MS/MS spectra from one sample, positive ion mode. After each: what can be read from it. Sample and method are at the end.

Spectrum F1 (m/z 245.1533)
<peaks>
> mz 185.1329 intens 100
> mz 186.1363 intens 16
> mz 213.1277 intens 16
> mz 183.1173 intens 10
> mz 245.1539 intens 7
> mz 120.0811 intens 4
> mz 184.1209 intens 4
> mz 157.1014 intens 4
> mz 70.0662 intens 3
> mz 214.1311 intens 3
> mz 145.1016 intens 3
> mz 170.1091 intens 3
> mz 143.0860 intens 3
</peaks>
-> Assigned ions: 213.1277 C15H17O+, 185.1329 C14H17+, 183.1173 C14H15+. The ion is C16H21O2+. Elutes at 681 s.

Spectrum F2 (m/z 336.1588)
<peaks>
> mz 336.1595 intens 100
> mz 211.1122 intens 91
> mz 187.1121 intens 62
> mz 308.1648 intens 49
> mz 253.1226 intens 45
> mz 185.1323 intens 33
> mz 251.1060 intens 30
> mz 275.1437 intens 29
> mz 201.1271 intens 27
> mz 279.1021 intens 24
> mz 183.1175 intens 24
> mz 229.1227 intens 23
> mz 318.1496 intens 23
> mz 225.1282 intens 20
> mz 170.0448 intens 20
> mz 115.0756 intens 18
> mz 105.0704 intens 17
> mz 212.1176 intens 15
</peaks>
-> Main product ions: 308.1648 C20H22NO2+, 253.1226 C17H17O2+, 211.1122 C15H15O+, 187.1121 C13H15O+. The ion is C21H22NO3+. Elutes at 681 s.

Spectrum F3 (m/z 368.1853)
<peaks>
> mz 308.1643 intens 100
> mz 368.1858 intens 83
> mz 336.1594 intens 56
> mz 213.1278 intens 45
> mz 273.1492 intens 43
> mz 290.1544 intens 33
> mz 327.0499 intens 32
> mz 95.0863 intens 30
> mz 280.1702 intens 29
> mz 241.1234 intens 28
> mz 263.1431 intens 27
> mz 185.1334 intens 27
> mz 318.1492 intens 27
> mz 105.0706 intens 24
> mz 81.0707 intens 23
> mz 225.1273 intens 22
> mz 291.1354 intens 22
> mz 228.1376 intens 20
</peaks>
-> Fragment formulas: 336.1594 C21H22NO3+, 308.1643 C20H22NO2+, 273.1492 C17H21O3+, 213.1278 C15H17O+. The ion is C22H26NO4+. Elutes at 681 s.

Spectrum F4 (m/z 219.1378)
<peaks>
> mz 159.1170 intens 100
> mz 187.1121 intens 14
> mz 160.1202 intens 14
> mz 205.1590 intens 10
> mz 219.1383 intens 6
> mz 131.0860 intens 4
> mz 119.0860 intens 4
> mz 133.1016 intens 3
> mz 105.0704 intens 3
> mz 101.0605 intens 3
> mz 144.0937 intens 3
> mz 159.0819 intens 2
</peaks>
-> Main product ions: 187.1121 C13H15O+, 159.1170 C12H15+, 131.0860 C10H11+, 119.0860 C9H11+. The ion is C14H19O2+. Elutes at 682 s.

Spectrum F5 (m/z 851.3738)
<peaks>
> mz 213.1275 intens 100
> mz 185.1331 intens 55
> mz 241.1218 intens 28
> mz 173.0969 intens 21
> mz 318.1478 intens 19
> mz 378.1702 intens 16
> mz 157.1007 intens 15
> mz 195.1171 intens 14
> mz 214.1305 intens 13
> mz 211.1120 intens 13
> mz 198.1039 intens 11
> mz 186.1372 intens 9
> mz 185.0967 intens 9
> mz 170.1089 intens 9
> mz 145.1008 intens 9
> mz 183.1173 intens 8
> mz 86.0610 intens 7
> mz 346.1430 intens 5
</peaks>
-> Unassigned. Elutes at 682 s.

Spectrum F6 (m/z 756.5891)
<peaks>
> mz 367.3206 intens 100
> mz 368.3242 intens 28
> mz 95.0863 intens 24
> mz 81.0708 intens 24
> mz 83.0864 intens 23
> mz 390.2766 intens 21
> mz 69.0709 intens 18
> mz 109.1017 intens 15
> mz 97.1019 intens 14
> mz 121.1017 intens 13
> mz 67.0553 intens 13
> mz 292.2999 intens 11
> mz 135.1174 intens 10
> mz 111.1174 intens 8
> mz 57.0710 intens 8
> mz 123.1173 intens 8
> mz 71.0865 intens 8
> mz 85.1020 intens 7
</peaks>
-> Main product ions: 390.2766 C20H41NO4P+, 367.3206 C23H43O3+, 95.0863 C7H11+, 83.0864 C6H11+, 81.0708 C6H9+, 69.0709 C5H9+. Ion C43H83NO7P+, likely [M+H]+ of C43H82NO7P; structure open. Likely class: Glycerophospholipids. Elutes at 683 s.

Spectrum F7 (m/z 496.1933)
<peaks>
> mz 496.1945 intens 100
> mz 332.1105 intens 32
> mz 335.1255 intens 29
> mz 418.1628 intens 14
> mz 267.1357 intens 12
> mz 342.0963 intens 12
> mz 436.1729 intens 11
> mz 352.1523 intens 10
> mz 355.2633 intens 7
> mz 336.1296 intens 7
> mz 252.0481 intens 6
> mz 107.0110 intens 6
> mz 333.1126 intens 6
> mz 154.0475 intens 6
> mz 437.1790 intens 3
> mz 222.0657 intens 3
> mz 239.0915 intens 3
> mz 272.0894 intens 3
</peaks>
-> Assigned ions: 418.1628 C23H25NNaO5+, 335.1255 C19H20NaO4+, 332.1105 C15H19NNaO6+, 267.1357 C16H20NaO2+. Ion C25H31NNaO8+, likely [M+Na]+ of C25H31NO8; structure open. Elutes at 683 s.

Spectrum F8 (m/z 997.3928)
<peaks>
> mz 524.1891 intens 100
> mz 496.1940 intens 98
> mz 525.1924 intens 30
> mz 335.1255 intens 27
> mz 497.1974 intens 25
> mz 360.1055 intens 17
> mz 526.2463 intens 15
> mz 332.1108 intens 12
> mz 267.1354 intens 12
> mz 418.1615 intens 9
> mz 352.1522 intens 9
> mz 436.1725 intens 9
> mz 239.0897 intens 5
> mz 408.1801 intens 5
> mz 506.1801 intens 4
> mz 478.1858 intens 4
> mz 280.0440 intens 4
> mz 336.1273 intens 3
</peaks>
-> Not annotated. Elutes at 684 s.

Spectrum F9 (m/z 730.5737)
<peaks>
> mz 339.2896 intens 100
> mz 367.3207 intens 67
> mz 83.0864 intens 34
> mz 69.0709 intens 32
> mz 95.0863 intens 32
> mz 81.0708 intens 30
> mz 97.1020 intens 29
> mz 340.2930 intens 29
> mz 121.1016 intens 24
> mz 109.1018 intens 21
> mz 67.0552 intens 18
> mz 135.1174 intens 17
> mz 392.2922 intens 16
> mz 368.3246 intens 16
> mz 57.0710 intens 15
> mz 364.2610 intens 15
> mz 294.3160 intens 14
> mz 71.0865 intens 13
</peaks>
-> Peaks explained: 367.3207 C23H43O3+, 339.2896 C21H39O3+, 95.0863 C7H11+, 83.0864 C6H11+, 81.0708 C6H9+, 69.0709 C5H9+. The ion is C41H81NO7P+. Likely class: Glycerophospholipids. Elutes at 684 s.

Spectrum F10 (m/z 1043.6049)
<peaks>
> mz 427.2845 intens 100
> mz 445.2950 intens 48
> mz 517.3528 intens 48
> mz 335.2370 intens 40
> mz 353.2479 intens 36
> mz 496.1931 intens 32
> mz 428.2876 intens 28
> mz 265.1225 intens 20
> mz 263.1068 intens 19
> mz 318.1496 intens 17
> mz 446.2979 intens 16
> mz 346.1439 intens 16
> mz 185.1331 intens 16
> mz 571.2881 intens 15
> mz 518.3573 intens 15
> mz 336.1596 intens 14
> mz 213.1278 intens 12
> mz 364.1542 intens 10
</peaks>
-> Not annotated. Elutes at 684 s.

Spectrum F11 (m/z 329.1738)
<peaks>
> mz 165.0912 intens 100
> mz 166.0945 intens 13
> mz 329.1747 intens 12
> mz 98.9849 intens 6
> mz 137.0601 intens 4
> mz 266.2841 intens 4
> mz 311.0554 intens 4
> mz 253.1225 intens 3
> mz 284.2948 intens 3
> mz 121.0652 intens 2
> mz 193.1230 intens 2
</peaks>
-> Main product ions: 165.0912 C10H13O2+, 137.0601 C8H9O2+. The ion is C20H25O4+. Elutes at 686 s.

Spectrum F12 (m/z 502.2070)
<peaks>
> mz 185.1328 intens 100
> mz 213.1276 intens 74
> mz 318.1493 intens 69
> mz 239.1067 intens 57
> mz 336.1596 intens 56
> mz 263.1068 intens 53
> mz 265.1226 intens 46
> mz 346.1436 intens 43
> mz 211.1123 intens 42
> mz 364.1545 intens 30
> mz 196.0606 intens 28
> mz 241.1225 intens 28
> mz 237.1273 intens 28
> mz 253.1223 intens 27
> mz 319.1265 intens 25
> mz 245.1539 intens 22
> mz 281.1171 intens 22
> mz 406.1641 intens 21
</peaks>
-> Main product ions: 318.1493 C21H20NO2+, 213.1276 C15H17O+, 185.1328 C14H17+. Ion C26H32NO9+, likely [M+H]+ of C26H31NO9; structure open. Elutes at 687 s.

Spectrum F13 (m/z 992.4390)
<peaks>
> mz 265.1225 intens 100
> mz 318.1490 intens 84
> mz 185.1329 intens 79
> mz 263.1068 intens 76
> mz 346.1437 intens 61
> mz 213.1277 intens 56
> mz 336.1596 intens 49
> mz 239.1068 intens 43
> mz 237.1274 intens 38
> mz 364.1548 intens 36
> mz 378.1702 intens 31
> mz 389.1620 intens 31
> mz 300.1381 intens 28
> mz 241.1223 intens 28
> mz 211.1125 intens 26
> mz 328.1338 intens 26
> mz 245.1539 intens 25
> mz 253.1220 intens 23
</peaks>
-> No annotation. Elutes at 689 s.

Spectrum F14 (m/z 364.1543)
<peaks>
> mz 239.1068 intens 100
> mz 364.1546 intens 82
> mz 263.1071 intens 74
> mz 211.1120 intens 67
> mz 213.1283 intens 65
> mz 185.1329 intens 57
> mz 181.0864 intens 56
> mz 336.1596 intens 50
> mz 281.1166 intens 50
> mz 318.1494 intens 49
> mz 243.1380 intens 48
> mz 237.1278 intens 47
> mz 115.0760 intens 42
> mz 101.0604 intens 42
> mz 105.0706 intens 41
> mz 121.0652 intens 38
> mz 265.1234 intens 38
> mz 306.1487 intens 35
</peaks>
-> Main product ions: 263.1071 C18H15O2+, 239.1068 C16H15O2+. The ion is C22H22NO4+. Elutes at 690 s.

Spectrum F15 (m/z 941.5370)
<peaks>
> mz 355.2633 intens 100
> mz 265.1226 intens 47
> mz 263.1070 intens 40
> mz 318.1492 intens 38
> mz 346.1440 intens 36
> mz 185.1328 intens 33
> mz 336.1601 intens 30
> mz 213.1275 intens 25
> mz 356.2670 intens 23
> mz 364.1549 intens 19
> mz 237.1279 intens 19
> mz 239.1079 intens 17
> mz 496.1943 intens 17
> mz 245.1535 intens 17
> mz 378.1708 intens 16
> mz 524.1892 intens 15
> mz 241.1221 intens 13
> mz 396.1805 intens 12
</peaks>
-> Unknown. Elutes at 691 s.

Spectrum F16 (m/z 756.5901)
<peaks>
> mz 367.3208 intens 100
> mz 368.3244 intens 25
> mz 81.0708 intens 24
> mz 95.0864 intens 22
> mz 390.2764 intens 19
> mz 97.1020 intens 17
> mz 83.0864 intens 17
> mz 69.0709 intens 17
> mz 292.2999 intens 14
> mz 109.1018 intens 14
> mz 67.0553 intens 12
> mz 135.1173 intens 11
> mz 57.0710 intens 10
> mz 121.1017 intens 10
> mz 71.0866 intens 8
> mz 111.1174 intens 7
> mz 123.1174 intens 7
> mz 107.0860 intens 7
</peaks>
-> Peaks explained: 367.3208 C23H43O3+, 81.0708 C6H9+. Ion C43H83NO7P+, likely [M+H]+ of C43H82NO7P; structure open. Elutes at 694 s.

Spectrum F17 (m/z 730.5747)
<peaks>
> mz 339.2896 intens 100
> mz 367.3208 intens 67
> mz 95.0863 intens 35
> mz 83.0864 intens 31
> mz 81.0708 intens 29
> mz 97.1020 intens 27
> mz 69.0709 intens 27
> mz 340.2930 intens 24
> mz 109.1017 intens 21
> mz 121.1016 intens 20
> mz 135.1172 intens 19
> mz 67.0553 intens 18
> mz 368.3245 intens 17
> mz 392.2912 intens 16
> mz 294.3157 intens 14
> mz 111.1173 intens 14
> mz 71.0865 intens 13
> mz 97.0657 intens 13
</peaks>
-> Fragment formulas: 367.3208 C23H43O3+, 339.2896 C21H39O3+. The ion is C41H81NO7P+. Likely class: Glycerophospholipids. Elutes at 695 s.

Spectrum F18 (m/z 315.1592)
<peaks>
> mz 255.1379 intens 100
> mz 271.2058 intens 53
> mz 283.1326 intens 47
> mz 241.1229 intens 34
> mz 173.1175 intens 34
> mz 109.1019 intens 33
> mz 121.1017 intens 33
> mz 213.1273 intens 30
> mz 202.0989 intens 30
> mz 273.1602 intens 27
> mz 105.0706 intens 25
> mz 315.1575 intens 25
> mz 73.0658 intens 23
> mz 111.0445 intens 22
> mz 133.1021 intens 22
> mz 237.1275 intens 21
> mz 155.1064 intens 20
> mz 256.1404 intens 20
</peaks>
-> Assigned ions: 255.1379 C17H19O2+, 241.1229 C16H17O2+, 173.1175 C9H17O3+. The ion is C19H23O4+. Elutes at 695 s.

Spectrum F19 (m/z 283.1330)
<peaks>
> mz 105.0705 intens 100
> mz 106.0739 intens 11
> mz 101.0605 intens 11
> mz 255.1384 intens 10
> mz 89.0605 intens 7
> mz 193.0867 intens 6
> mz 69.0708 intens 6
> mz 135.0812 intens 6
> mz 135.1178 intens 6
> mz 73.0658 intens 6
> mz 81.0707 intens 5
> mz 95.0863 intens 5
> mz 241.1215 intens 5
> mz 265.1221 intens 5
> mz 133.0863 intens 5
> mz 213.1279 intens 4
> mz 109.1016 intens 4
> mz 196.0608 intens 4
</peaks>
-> Assigned ions: 105.0705 C8H9+, 101.0605 C5H9O2+. The ion is C18H19O3+. May be an in-source fragment of F18. Elutes at 699 s.

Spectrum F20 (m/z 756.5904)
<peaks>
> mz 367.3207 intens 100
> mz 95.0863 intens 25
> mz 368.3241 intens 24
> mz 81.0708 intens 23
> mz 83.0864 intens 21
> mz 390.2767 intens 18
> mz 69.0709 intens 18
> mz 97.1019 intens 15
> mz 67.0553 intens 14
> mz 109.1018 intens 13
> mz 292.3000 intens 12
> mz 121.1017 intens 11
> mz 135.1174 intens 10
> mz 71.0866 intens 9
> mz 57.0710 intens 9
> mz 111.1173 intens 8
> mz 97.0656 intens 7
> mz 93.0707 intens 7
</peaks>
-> Main product ions: 367.3207 C23H43O3+, 95.0863 C7H11+, 81.0708 C6H9+. Ion C43H83NO7P+, likely [M+H]+ of C43H82NO7P; structure open. Likely class: Glycerophospholipids. Elutes at 704 s.

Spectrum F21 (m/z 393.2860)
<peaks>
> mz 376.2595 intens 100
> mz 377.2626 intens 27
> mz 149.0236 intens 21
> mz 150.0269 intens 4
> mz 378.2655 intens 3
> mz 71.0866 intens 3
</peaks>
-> Assigned ions: 376.2595 C21H34N3O3+, 149.0236 C8H5O3+. Ion formula probably C21H37N4O3+. Elutes at 704 s.
Possible structures for C21H33N3O3 [M+NH4]+ (probability): CC(C)(C)C(=O)Nc1cc(NC(=O)C(C)(C)C)cc(NC(=O)C(C)(C)C)c1 (0.25) | something else (0.75)

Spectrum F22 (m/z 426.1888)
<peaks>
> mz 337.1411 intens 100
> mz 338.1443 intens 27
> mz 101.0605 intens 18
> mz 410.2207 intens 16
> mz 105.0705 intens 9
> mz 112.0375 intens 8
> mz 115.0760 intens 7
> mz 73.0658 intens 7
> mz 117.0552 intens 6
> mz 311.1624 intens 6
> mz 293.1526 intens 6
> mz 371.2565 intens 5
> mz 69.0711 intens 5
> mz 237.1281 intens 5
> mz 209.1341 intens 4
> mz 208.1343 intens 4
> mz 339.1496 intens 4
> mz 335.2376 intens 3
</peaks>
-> Main product ions: 337.1411 C19H22NaO4+, 105.0705 C8H9+, 101.0605 C5H9O2+. Ion C22H29NNaO6+, likely [M+Na]+ of C22H29NO6; structure open. Elutes at 705 s.

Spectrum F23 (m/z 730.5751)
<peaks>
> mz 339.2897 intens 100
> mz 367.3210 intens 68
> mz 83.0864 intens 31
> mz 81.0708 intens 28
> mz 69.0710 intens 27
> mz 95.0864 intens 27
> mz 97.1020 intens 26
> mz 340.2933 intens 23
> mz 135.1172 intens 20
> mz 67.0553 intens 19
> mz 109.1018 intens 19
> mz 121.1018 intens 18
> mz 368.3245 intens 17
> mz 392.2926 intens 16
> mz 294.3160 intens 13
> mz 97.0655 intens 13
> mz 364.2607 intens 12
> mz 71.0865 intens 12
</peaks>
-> Peaks explained: 367.3210 C23H43O3+, 339.2897 C21H39O3+, 83.0864 C6H11+, 81.0708 C6H9+. The ion is C41H81NO7P+. Elutes at 705 s.

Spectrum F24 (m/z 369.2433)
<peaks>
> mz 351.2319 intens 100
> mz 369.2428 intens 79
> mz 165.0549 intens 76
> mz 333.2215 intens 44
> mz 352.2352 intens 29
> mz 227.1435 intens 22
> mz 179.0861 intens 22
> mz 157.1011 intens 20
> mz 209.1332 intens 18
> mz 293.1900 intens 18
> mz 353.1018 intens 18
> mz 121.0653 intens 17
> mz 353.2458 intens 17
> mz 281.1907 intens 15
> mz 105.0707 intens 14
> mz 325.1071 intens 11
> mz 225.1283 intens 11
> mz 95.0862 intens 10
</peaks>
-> Fragments: 351.2319 C24H31O2+, 333.2215 C24H29O+, 165.0549 C9H9O3+. The ion is C24H33O3+. Elutes at 706 s.

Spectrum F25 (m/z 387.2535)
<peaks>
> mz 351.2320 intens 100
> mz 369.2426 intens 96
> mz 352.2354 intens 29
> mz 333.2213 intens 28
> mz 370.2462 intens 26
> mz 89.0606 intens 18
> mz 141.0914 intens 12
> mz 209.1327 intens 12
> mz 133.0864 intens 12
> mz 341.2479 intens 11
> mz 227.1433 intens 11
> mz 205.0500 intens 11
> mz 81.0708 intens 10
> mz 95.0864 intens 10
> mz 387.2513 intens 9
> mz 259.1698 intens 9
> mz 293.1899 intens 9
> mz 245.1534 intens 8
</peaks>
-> Fragments: 369.2426 C24H33O3+, 351.2320 C24H31O2+. The ion is C24H35O4+. Likely class: Steroids and steroid derivatives. Elutes at 707 s.

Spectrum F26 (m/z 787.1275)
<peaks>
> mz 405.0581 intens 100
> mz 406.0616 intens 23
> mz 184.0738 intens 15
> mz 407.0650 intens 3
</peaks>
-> Unknown. Elutes at 708 s.

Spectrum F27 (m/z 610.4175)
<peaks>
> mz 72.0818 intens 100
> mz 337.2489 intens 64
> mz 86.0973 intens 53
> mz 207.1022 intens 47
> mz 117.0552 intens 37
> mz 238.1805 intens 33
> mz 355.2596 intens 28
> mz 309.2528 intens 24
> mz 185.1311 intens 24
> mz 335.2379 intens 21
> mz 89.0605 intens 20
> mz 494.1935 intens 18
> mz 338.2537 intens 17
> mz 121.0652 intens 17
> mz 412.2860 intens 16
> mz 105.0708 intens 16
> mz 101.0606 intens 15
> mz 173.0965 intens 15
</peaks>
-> Peaks explained: 337.2489 C19H33N2O3+, 207.1022 C12H15O3+, 86.0973 C5H12N+, 72.0818 C4H10N+. Ion C31H56N5O7+, likely [M+H]+ of C31H55N5O7; structure open. Elutes at 709 s.

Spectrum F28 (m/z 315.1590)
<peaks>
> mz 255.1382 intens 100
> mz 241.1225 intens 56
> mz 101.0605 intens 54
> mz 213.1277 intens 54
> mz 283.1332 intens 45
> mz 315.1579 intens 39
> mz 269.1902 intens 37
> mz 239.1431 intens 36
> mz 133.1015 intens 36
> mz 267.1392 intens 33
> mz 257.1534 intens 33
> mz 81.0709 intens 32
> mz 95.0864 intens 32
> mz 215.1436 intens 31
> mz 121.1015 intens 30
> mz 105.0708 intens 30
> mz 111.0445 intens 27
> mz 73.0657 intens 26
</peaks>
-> Fragment formulas: 283.1332 C18H19O3+, 255.1382 C17H19O2+, 241.1225 C16H17O2+, 239.1431 C17H19O+, 213.1277 C15H17O+, 101.0605 C5H9O2+. The ion is C19H23O4+. Elutes at 709 s.

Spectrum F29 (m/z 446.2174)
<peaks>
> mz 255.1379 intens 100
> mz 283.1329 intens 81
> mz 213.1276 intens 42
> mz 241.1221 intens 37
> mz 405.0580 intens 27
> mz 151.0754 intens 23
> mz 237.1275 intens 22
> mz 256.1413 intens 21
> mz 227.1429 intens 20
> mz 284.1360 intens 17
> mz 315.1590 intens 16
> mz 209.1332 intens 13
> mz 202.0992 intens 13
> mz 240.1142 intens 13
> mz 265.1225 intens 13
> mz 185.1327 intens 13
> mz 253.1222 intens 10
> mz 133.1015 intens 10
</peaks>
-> The ion is C24H32NO7+. Elutes at 711 s.

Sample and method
Species: Fusarium fujikuroi
Instrument: Q Exactive
Sample: medium: low-nitrogen ICI medium (6 mM NH4NO3); material: culture extract; treatment: conditioned medium of R. solanacearum ΔrmyA mutant (no ralsolamycin)
Project: Fusarium
Tags: Co-Culture 10% ICI 100% ICI
Repository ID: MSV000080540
